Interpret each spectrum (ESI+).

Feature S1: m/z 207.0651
+ <8%: 143.9967 91.0541 [C7H7+] 136.0518 [C8H8O2+•] 149.0959 149.0597 [C9H9O2+ loss of C2H2O2] 177.0545 [C10H9O3+ loss of CH2O] 174.0311 121.0647 [C8H9O+ loss of C3H2O3] 123.0440 [C7H7O2+ loss of C4H4O2] 123.0803 [C8H11O+ loss of C3O3] 102.9703 149.0231 [C8H5O3+ loss of C3H6O] 133.0648 [C9H9O+ loss of C2H2O3] 93.0698 [C7H9+] 180.0737 125.9861 189.1274 95.0490 [C6H7O+] 167.0124 189.0547 [C11H9O3+ loss of H2O] | ++ 8-33%: 179.0701 [C10H11O3+ loss of CO] 147.0439 [C9H7O2+ loss of C2H4O2] 164.0466 [C9H8O3+•] 119.0491 [C8H7O+ loss of C3H4O3] 151.0752 [C9H11O2+ loss of C2O2] 192.0416 [C10H8O4+•] 84.9596 | +++ >33%: 207.0650 [C11H11O4+ (precursor)]
-> Likely formula C11H10O4 ([M+H]+, ion C11H11O4+). (p = 0.97). tR 264 s.

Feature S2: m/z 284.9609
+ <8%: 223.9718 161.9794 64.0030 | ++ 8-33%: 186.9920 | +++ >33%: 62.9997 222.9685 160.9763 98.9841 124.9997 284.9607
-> [M+H]+, C6H12Cl3O4P, O=P(OCCCl)(OCCCl)OCCCl, Tris(2-chloroethyl) phosphate [level 2]. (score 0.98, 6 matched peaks). tR 266 s.

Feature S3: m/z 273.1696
+ <8%: 111.1167 [C8H15+] 199.1325 [C11H19O3+ loss of C3H6O2] 67.0543 [C5H7+] 109.1011 [C8H13+] 79.0542 [C6H7+] 145.1011 [C11H13+] 111.0804 [C7H11O+] 181.1221 [C11H17O2+ loss of C3H8O3] 218.1466 121.1010 [C9H13+] 255.1585 [C14H23O4+ loss of H2O] 136.1201 71.0491 [C4H7O+] 154.1307 85.0647 [C5H9O+] | ++ 8-33%: 69.0699 [C5H9+] 97.0647 [C6H9O+] 107.0854 [C8H11+] 57.0337 [C3H5O+] 93.0698 [C7H9+] 95.0854 [C7H11+] 81.0698 [C6H9+] 83.0854 [C6H11+] 163.1116 [C11H15O+] | +++ >33%: 273.1691 [C14H25O5+ (precursor)] 217.1432 [C11H21O4+ loss of C3H4O] 135.1167 [C10H15+] 153.1272 [C10H17O+]
-> Likely formula C14H24O5 ([M+H]+, ion C14H25O5+). (p = 0.87). tR 252 s.

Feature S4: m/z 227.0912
+ <8%: 121.0647 [C8H9O+] 180.1744 123.0804 [C8H11O+] 137.0597 [C8H9O2+ loss of C3H6O3] 151.1117 97.1012 [C7H13+] 107.0855 [C8H11+] 83.0855 [C6H11+] 95.0854 [C7H11+] 81.0699 [C6H9+] 93.0698 [C7H9+] 155.0701 [C8H11O3+ loss of C3H4O2] 127.1116 [C8H15O+ loss of C3O4] 191.1430 168.0735 121.1011 [C9H13+] 227.0912 [C11H15O5+ (precursor)] 163.1479 159.0439 [C10H7O2+ loss of CH8O3] 71.0491 [C4H7O+] | ++ 8-33%: 149.0597 [C9H9O2+ loss of C2H6O3] 209.0807 [C11H13O4+ loss of H2O] 109.1011 [C8H13+] 125.0960 [C8H13O+] 100.1120 209.1515 | +++ >33%: 167.0701 [C9H11O3+ loss of C2H4O2] 177.0545 [C10H9O3+ loss of CH6O2]
-> Likely formula C11H14O5 ([M+H]+, ion C11H15O5+). (p = 0.94). tR 270 s.

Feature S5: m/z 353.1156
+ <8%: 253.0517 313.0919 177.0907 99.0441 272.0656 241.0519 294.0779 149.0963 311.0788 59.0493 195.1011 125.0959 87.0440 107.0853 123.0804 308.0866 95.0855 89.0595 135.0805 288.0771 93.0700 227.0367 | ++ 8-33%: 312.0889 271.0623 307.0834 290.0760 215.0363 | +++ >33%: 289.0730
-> Unassigned. tR 262 s.

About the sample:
Source given for the study: built environment
Instrument: Q Exactive
Run details: material: leather surface swab; setting: research building; surface location: couch_Rarmrest; extract: 50% ethanol; method: C18 positive ESI Q Exactive Plus
Title: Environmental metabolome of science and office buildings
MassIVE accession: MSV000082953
